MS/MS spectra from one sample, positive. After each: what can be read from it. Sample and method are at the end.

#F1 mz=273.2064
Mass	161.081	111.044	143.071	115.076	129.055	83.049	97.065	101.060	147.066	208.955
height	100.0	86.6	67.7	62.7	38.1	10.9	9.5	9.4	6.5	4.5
annotation	C7H13O4+ loss of C8H16	C6H7O2+ loss of C9H22O2	C7H11O3+ loss of C8H18O	C6H11O2+ loss of C9H18O2	C6H9O3+ loss of C9H20O	C5H7O+ loss of C10H22O3	C6H9O+ loss of C9H20O3	C5H9O2+ loss of C10H20O2	C6H11O4+ loss of C9H18	-
Annotation: Likely formula C15H28O4 ([M+H]+, ion C15H29O4+). Class: Fatty Acyls. Confidence 0.99. tR 0.8 min.

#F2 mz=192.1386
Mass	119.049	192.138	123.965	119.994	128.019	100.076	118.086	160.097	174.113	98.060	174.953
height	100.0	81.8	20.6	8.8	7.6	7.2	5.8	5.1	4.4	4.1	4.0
annotation	C8H7O+ loss of C4H11N	C12H18NO+ (precursor)	-	-	-	C5H10NO+ loss of C7H8	-	-	-	C5H8NO+ loss of C7H10	-
Annotation: Composition C12H18NO+; not identified further. Confidence 1.00. tR 0.8 min.

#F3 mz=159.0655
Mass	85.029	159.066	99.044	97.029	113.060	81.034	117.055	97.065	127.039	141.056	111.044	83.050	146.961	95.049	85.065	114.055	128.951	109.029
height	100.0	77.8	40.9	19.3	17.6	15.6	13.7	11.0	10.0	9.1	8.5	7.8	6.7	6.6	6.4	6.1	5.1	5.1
annotation	C4H5O2+ loss of C3H6O2	C7H11O4+ (precursor)	C5H7O2+ loss of C2H4O2	C5H5O2+ loss of C2H6O2	C6H9O2+ loss of CH2O2	C5H5O+ loss of C2H6O3	C5H9O3+ loss of C2H2O	C6H9O+ loss of CH2O3	C6H7O3+ loss of CH4O	-	C6H7O2+ loss of CH4O2	C5H7O+ loss of C2H4O3	-	C6H7O+ loss of CH2O2 + H2O	C5H9O+ loss of C2H2O3	-	-	C6H5O2+ loss of CH6O2
Annotation: Composition C7H11O4+; not identified further. Confidence 1.00. tR 0.8 min.

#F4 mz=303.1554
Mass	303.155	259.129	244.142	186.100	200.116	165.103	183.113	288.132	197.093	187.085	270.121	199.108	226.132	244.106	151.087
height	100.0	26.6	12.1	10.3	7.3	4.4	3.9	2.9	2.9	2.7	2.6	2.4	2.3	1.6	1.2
annotation	C13H23N2O6+ (precursor)	C11H19N2O5+ loss of C2H4O	-	-	-	C9H13N2O+ loss of C4H10O5	C9H15N2O2+ loss of C4H8O4	C12H20N2O6+•	C9H13N2O3+ loss of C4H10O3	-	-	C9H15N2O3+ loss of C4H8O3	-	-	C8H11N2O+ loss of C5H12O5
Annotation: Likely formula C13H22N2O6 ([M+H]+, ion C13H23N2O6+). Class: Carboxylic acids and derivatives. Confidence 1.00. tR 0.8 min.
Chance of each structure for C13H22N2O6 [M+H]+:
CN=C1CC(O)(CO)CC(NC(C(=O)O)C(C)O)=C1OC 39%
COC1=C(NCC(C)O)CC(O)(CO)CC1=NCC(=O)O 14%
Palythinol, COC1=C(NC(C)CO)CC(O)(CO)CC1=NCC(=O)O 10%
other 37%

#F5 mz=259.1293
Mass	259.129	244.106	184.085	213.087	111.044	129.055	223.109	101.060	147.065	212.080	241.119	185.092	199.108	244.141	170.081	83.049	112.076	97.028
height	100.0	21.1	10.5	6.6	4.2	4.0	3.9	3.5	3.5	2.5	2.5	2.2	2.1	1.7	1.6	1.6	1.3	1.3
annotation	C11H19N2O5+ (precursor)	C10H16N2O5+•	C8H12N2O3+•	C9H13N2O4+ loss of C2H6O	C6H7O2+ loss of C5H12N2O3	C6H9O3+ loss of C5H10N2O2	C11H15N2O3+ loss of 2 H2O	C5H9O2+ loss of C6H10N2O3	C6H11O4+ loss of C5H8N2O	C9H12N2O4+•	C11H17N2O4+ loss of H2O	C8H13N2O3+ loss of C3H6O2	C9H15N2O3+ loss of C2H4O2	-	C8H12NO3+ loss of C3H7NO2	C5H7O+ loss of C6H12N2O4	C6H10NO+ loss of C5H9NO4	C5H5O2+ loss of C6H14N2O3
Annotation: Composition C11H19N2O5+; not identified further. Class: Carboxylic acids and derivatives. Confidence 1.00. tR 0.9 min.

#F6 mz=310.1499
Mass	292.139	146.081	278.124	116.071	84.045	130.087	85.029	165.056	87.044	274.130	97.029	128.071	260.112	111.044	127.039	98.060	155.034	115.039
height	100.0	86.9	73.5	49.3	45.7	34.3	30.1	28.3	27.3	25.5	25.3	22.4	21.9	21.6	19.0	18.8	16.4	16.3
annotation	C12H22NO7+ loss of H2O	C6H12NO3+ loss of C6H12O5	C11H20NO7+ loss of CH4O	C5H10NO2+ loss of C7H14O6	C4H6NO+	C6H12NO2+ loss of C6H12O6	C4H5O2+	-	C4H7O2+	C12H20NO6+ loss of 2 H2O	C5H5O2+	C6H10NO2+ loss of C6H14O6	-	C6H7O2+ loss of C6H17NO6	C6H7O3+ loss of C6H17NO5	C5H8NO+	C7H7O4+ loss of C5H17NO4	C5H7O3+ loss of C7H17NO5
Annotation: Composition C12H24NO8+; not identified further. Class: Organooxygen compounds. Confidence 1.00. tR 0.9 min.

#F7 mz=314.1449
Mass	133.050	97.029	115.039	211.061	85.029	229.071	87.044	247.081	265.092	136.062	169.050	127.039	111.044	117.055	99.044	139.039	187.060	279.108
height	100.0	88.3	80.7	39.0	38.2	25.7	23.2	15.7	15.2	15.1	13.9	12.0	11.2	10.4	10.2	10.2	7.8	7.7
annotation	C5H9O4+ loss of C6H15NO5	C5H5O2+	C5H7O3+ loss of C6H17NO6	C10H11O5+ loss of CH13NO4	C4H5O2+	C10H13O6+ loss of CH11NO3	C4H7O2+	C10H15O7+ loss of CH9NO2	C10H17O8+ loss of CH7NO	-	C8H9O4+ loss of C3H15NO5	C6H7O3+ loss of C5H17NO6	C6H7O2+	C5H9O3+ loss of C6H15NO6	C5H7O2+	C7H7O3+ loss of C4H17NO6	C8H11O5+ loss of C3H13NO4	C11H19O8+ loss of H2O + NH3
Annotation: Likely formula C11H20O9 ([M+NH4]+, ion C11H24NO9+). Class: Organooxygen compounds. Confidence 0.98. tR 0.9 min.

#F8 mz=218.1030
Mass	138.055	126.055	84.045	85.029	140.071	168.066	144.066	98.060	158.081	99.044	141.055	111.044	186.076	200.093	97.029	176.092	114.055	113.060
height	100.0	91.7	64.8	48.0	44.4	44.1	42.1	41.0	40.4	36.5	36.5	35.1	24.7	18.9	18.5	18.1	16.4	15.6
annotation	C7H8NO2+ loss of C2H8O3	C6H8NO2+ loss of C3H8O3	C4H6NO+ loss of C5H10O4	C4H5O2+ loss of C5H11NO3	C7H10NO2+ loss of C2H6O3	C8H10NO3+ loss of CH6O2	C6H10NO3+ loss of C3H6O2	C5H8NO+ loss of C4H8O4	C7H12NO3+ loss of C2H4O2	C5H7O2+ loss of C4H9NO3	C7H9O3+ loss of C2H7NO2	C6H7O2+ loss of C3H9NO3	C8H12NO4+ loss of CH4O	C9H14NO4+ loss of H2O	C5H5O2+ loss of C4H11NO3	C7H14NO4+ loss of C2H2O	C5H8NO2+ loss of C4H8O3	C6H9O2+ loss of C3H7NO3
Annotation: Composition C9H16NO5+; not identified further. Confidence 1.00. tR 0.9 min.

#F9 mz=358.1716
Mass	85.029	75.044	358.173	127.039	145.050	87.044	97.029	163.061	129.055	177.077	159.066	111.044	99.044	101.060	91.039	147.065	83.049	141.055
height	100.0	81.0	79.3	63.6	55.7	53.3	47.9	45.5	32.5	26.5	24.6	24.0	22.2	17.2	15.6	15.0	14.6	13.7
annotation	C4H5O2+	C3H7O2+	C13H28NO10+ (precursor)	C6H7O3+	C6H9O4+	C4H7O2+	C5H5O2+	C6H11O5+ loss of C7H17NO5	C6H9O3+	C7H13O5+ loss of C6H15NO5	C7H11O4+ loss of C6H17NO6	C6H7O2+	C5H7O2+	C5H9O2+	C3H7O3+	C6H11O4+	C5H7O+	C7H9O3+
Annotation: Likely formula C13H24O10 ([M+NH4]+, ion C13H28NO10+). Confidence 1.00. tR 0.9 min.

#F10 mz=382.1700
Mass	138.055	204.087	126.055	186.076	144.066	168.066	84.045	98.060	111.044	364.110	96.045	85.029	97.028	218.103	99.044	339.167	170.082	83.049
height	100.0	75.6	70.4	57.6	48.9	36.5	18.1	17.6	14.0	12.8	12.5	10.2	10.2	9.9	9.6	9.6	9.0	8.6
annotation	C7H8NO2+	C8H14NO5+ loss of C7H14O5	C6H8NO2+	C8H12NO4+ loss of C7H16O6	C6H10NO3+	C8H10NO3+	C4H6NO+	C5H8NO+	C6H7O2+	-	C5H6NO+	C4H5O2+	C5H5O2+	C9H16NO5+ loss of C6H12O5	C5H7O2+	-	C8H12NO3+	C5H7O+
Annotation: Likely formula C15H27NO10 ([M+H]+, ion C15H28NO10+). Confidence 0.98. tR 1.0 min.

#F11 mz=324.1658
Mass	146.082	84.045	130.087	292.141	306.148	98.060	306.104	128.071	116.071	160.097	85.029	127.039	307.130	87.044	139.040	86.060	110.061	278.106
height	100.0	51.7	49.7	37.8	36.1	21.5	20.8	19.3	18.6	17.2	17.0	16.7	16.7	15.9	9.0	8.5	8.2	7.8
annotation	C6H12NO3+ loss of C7H14O5	C4H6NO+	C6H12NO2+ loss of C7H14O6	-	-	C5H8NO+	-	C6H10NO2+ loss of C7H16O6	C5H10NO2+	C7H14NO3+ loss of C6H12O5	C4H5O2+	C6H7O3+ loss of C7H19NO5	-	C4H7O2+	C7H7O3+ loss of C6H19NO5	C4H8NO+	C6H8NO+	-
Annotation: Likely formula C13H25NO8 ([M+H]+, ion C13H26NO8+). Confidence 0.91. tR 1.1 min.

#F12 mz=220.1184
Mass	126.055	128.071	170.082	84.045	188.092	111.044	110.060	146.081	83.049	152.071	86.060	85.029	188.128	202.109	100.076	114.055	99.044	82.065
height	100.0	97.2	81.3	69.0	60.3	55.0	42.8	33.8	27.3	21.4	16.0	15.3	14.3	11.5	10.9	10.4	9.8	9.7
annotation	C6H8NO2+ loss of C3H10O3	C6H10NO2+ loss of C3H8O3	C8H12NO3+ loss of CH6O2	C4H6NO+ loss of C5H12O4	C8H14NO4+ loss of CH4O	C6H7O2+ loss of C3H11NO3	C6H8NO+ loss of C3H10O4	C6H12NO3+ loss of C3H6O2	C5H7O+ loss of C4H11NO4	C8H10NO2+ loss of CH8O3	C4H8NO+ loss of C5H10O4	C4H5O2+ loss of C5H13NO3	-	C9H16NO4+ loss of H2O	C5H10NO+ loss of C4H8O4	C5H8NO2+ loss of C4H10O3	C5H7O2+ loss of C4H11NO3	C5H8N+ loss of C4H10O5
Annotation: Likely formula C9H17NO5 ([M+H]+, ion C9H18NO5+). Confidence 0.99. tR 1.1 min.

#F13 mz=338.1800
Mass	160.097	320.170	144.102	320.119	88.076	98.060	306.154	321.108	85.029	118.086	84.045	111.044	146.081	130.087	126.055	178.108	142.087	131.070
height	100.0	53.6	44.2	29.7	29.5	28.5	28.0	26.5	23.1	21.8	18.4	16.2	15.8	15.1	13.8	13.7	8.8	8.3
annotation	C7H14NO3+ loss of C7H14O5	C14H26NO7+ loss of H2O	C7H14NO2+ loss of C7H14O6	-	C4H10NO+	C5H8NO+	-	-	C4H5O2+	C5H12NO2+	C4H6NO+	C6H7O2+	C6H12NO3+ loss of C8H16O5	C6H12NO2+	C6H8NO2+	C7H16NO4+ loss of C7H12O4	C7H12NO2+ loss of C7H16O6	C6H11O3+
Annotation: Likely formula C14H27NO8 ([M+H]+, ion C14H28NO8+). Confidence 0.95. tR 1.2 min.

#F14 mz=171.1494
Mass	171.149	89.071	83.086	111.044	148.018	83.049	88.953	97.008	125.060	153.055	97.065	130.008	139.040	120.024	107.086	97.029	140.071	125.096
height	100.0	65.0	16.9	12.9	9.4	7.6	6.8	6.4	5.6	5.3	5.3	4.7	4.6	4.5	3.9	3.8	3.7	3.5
annotation	C9H19N2O+ (precursor)	C3H9N2O+ loss of C6H10	C6H11+ loss of C3H8N2O	-	-	C5H7O+ loss of C4H12N2	-	-	-	-	C6H9O+ loss of C3H10N2	-	-	-	C8H11+ loss of CH8N2O	-	-	C8H13O+ loss of CH6N2
Annotation: Likely formula C9H18N2O ([M+H]+, ion C9H19N2O+). Confidence 0.94. tR 1.2 min.

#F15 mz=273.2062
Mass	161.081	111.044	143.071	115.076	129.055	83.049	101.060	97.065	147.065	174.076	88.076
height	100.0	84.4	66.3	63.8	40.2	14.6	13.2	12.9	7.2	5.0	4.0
annotation	C7H13O4+ loss of C8H16	C6H7O2+ loss of C9H22O2	C7H11O3+ loss of C8H18O	C6H11O2+ loss of C9H18O2	C6H9O3+ loss of C9H20O	C5H7O+ loss of C10H22O3	C5H9O2+ loss of C10H20O2	C6H9O+ loss of C9H20O3	C6H11O4+ loss of C9H18	-	-
Annotation: Likely formula C15H28O4 ([M+H]+, ion C15H29O4+). Class: Fatty Acyls. Confidence 0.99. tR 1.3 min.

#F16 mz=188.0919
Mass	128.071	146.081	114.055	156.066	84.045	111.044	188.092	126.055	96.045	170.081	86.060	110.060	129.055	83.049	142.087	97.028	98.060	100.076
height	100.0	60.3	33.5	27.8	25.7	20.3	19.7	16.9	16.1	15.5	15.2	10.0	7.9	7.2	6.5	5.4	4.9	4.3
annotation	C6H10NO2+ loss of C2H4O2	C6H12NO3+ loss of C2H2O	C5H8NO2+ loss of C3H6O2	C7H10NO3+ loss of CH4O	C4H6NO+ loss of C4H8O3	C6H7O2+ loss of C2H7NO2	C8H14NO4+ (precursor)	C6H8NO2+ loss of C2H6O2	C5H6NO+ loss of C3H8O3	C8H12NO3+ loss of H2O	C4H8NO+ loss of C4H6O3	C6H8NO+ loss of C2H6O3	C6H9O3+ loss of C2H5NO	C5H7O+ loss of C3H7NO3	C7H12NO2+ loss of CH2O2	C5H5O2+ loss of C3H9NO2	C5H8NO+ loss of C3H6O3	C5H10NO+ loss of C3H4O3
Annotation: Composition C8H14NO4+; not identified further. Confidence 1.00. tR 1.3 min.

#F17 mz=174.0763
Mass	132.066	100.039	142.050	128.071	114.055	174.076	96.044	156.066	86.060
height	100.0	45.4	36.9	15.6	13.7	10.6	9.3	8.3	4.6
annotation	C5H10NO3+ loss of C2H2O	C4H6NO2+ loss of C3H6O2	C6H8NO3+ loss of CH4O	C6H10NO2+ loss of CH2O2	C5H8NO2+ loss of C2H4O2	C7H12NO4+ (precursor)	C5H6NO+ loss of C2H6O3	C7H10NO3+ loss of H2O	C4H8NO+ loss of C3H4O3
Annotation: Likely formula C7H11NO4 ([M+H]+, ion C7H12NO4+). Confidence 0.91. tR 1.3 min.

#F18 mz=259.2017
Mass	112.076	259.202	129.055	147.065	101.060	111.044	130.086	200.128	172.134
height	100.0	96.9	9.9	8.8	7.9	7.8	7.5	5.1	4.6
annotation	C6H10NO+ loss of C7H17NO2	C13H27N2O3+ (precursor)	C6H9O3+ loss of C7H18N2	-	C5H9O2+ loss of C8H18N2O	C6H7O2+ loss of C7H20N2O	C6H12NO2+ loss of C7H15NO	C10H18NO3+ loss of C3H9N	C9H18NO2+ loss of C4H9NO
Annotation: Ion formula probably C13H27N2O3+. Confidence 0.84. tR 1.4 min.

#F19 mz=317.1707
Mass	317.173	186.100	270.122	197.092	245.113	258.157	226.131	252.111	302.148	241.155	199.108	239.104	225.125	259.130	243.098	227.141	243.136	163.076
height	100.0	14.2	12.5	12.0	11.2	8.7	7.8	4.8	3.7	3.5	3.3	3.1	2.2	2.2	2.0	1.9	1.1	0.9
annotation	C14H25N2O6+ (precursor)	-	C12H18N2O5+•	C9H13N2O3+ loss of C5H12O3	C10H17N2O5+ loss of C4H8O	-	C11H18N2O3+•	C12H16N2O4+•	C13H22N2O6+•	C12H21N2O3+ loss of C2H4O3	C9H15N2O3+ loss of C5H10O3	-	-	-	C10H15N2O5+ loss of C4H10O	-	-	C10H11O2+ loss of C4H14N2O4
Annotation: Likely formula C14H24N2O6 ([M+H]+, ion C14H25N2O6+). Confidence 0.97. tR 1.4 min.

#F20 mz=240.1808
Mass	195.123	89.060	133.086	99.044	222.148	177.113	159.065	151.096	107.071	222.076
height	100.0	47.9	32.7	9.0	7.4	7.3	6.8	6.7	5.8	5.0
annotation	C8H19O5+ loss of C2H7N	C4H9O2+ loss of C6H17NO3	-	C5H7O2+ loss of C5H19NO3	-	C8H17O4+ loss of C2H9NO	-	C6H15O4+ loss of C4H11NO	C4H11O3+ loss of C6H15NO2	-
Annotation: Likely formula C10H22O5 ([M+NH4]+, ion C10H26NO5+). Class: Organooxygen compounds. Confidence 0.92. tR 1.5 min.
Chance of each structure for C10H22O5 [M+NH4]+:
3,6,9,12-Tetraoxatetradecan-1-ol, CCOCCOCCOCCOCCO 43%
other 57%

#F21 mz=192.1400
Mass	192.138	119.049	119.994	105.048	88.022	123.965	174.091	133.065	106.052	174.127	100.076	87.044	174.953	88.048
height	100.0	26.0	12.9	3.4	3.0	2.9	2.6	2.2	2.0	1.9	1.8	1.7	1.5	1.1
annotation	C12H18NO+ (precursor)	C8H7O+ loss of C4H11N	-	-	-	-	-	C9H9O+ loss of C3H9N	-	C12H16N+ loss of H2O	C5H10NO+ loss of C7H8	-	-	-
Annotation: Composition C12H18NO+; not identified further. Confidence 0.91. tR 1.8 min.

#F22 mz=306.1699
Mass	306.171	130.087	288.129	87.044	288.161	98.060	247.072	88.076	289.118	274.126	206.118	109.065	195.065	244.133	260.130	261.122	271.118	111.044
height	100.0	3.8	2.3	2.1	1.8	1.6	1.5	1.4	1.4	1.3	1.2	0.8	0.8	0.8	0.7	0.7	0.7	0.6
annotation	C17H24NO4+ (precursor)	C6H12NO2+ loss of C11H12O2	-	C4H7O2+	-	C5H8NO+	-	C4H10NO+	-	-	C12H16NO2+ loss of C5H8O2	C7H9O+ loss of C10H15NO3	C10H11O4+ loss of C7H13N	C15H18NO2+ loss of C2H6O2	-	-	-	C6H7O2+ loss of C11H17NO2
Annotation: Composition C17H24NO4+; not identified further. Confidence 0.99. tR 2.0 min.

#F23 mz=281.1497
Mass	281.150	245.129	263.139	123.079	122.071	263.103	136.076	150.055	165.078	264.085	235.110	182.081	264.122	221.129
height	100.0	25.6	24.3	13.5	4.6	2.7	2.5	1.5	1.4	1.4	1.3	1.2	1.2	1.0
annotation	C14H21N2O4+ (precursor)	C14H17N2O2+ loss of 2 H2O	C14H19N2O3+ loss of H2O	-	-	-	C8H10NO+ loss of C6H11NO3	C8H8NO2+ loss of C6H13NO2	-	-	-	C9H12NO3+ loss of C5H9NO	-	C12H17N2O2+ loss of C2H4O2
Annotation: Composition C14H21N2O4+; not identified further. Confidence 1.00. tR 2.0 min.

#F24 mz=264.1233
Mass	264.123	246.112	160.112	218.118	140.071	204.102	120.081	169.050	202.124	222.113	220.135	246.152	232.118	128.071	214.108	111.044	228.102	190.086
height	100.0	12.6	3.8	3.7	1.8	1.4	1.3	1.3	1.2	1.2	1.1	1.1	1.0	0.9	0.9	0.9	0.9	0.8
annotation	C14H18NO4+ (precursor)	C14H16NO3+ loss of H2O	C11H14N+ loss of C3H4O4	C13H16NO2+ loss of CH2O2	C7H10NO2+ loss of C7H8O2	C12H14NO2+ loss of C2H4O2	C8H10N+ loss of C6H8O4	C8H9O4+ loss of C6H9N	C13H16NO+ loss of CH2O3	C12H16NO3+ loss of C2H2O	-	-	-	C6H10NO2+ loss of C8H8O2	C10H16NO4+ loss of C4H2	C6H7O2+ loss of C8H11NO2	C14H14NO2+ loss of 2 H2O	C11H12NO2+ loss of C3H6O2
Annotation: Composition C14H18NO4+; not identified further. Confidence 1.00. tR 2.0 min.

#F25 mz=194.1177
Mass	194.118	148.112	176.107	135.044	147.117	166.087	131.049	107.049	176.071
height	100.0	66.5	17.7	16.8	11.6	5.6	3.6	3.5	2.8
annotation	C11H16NO2+ (precursor)	C10H14N+ loss of CH2O2	C11H14NO+ loss of H2O	C8H7O2+ loss of C3H9N	-	C9H12NO2+ loss of C2H4	C9H7O+ loss of C2H9NO	C7H7O+ loss of C4H9NO	-
Annotation: Composition C11H16NO2+; not identified further. Class: Carboxylic acids and derivatives. Confidence 1.00. tR 2.0 min.

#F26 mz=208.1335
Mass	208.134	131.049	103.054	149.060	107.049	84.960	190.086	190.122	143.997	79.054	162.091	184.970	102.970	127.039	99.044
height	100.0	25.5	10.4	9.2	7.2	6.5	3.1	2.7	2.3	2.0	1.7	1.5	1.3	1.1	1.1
annotation	C12H18NO2+ (precursor)	C9H7O+ loss of C3H11NO	C8H7+ loss of C4H11NO2	C9H9O2+ loss of C3H9N	C7H7O+ loss of C5H11NO	-	-	C12H16NO+ loss of H2O	-	C6H7+ loss of C6H11NO2	C10H12NO+ loss of C2H6O	-	-	-	C5H7O2+ loss of C7H11N
Annotation: Composition C12H18NO2+; not identified further. Confidence 1.00. tR 2.0 min.

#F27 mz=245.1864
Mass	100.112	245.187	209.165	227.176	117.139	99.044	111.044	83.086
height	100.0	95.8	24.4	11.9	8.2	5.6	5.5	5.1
annotation	C6H14N+ loss of C6H11NO3	C12H25N2O3+ (precursor)	C12H21N2O+ loss of 2 H2O	C12H23N2O2+ loss of H2O	C6H17N2+ loss of C6H8O3	C5H7O2+ loss of C7H18N2O	C6H7O2+ loss of C6H18N2O	C6H11+ loss of C6H14N2O3
Annotation: Likely formula C12H24N2O3 ([M+H]+, ion C12H25N2O3+). Confidence 0.97. tR 2.1 min.
Chance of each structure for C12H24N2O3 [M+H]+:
6-(6-aminohexylamino)-6-oxohexanoic acid, NCCCCCCNC(=O)CCCCC(=O)O (in silico) 22%
other 78%

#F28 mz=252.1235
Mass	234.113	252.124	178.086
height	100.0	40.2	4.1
annotation	C13H16NO3+ loss of H2O	C13H18NO4+ (precursor)	C10H12NO2+ loss of C3H6O2
Annotation: Likely formula C13H17NO4 ([M+H]+, ion C13H18NO4+). Confidence 0.93. tR 2.1 min.

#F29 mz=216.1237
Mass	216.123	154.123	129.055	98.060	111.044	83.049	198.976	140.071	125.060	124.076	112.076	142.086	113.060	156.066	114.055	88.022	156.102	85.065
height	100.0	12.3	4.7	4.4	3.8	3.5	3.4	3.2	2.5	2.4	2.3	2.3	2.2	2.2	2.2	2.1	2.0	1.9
annotation	C10H18NO4+ (precursor)	C9H16NO+ loss of CH2O3	C6H9O3+ loss of C4H9NO	C5H8NO+ loss of C5H10O3	C6H7O2+ loss of C4H11NO2	C5H7O+ loss of C5H11NO3	-	C7H10NO2+ loss of C3H8O2	C7H9O2+ loss of C3H9NO2	C7H10NO+ loss of C3H8O3	C6H10NO+ loss of C4H8O3	C7H12NO2+ loss of C3H6O2	C6H9O2+ loss of C4H9NO2	C7H10NO3+ loss of C3H8O	C5H8NO2+ loss of C5H10O2	-	C8H14NO2+ loss of C2H4O2	C5H9O+ loss of C5H9NO3
Annotation: Likely formula C10H17NO4 ([M+H]+, ion C10H18NO4+). Confidence 0.83. tR 2.2 min.

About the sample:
Source given for the study: environmental samples
Mass spectrometer: Q Exactive
Extract: solid-phase extraction (PPL)
Material: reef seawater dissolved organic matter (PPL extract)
Setting: coral reef, Moorea
Title: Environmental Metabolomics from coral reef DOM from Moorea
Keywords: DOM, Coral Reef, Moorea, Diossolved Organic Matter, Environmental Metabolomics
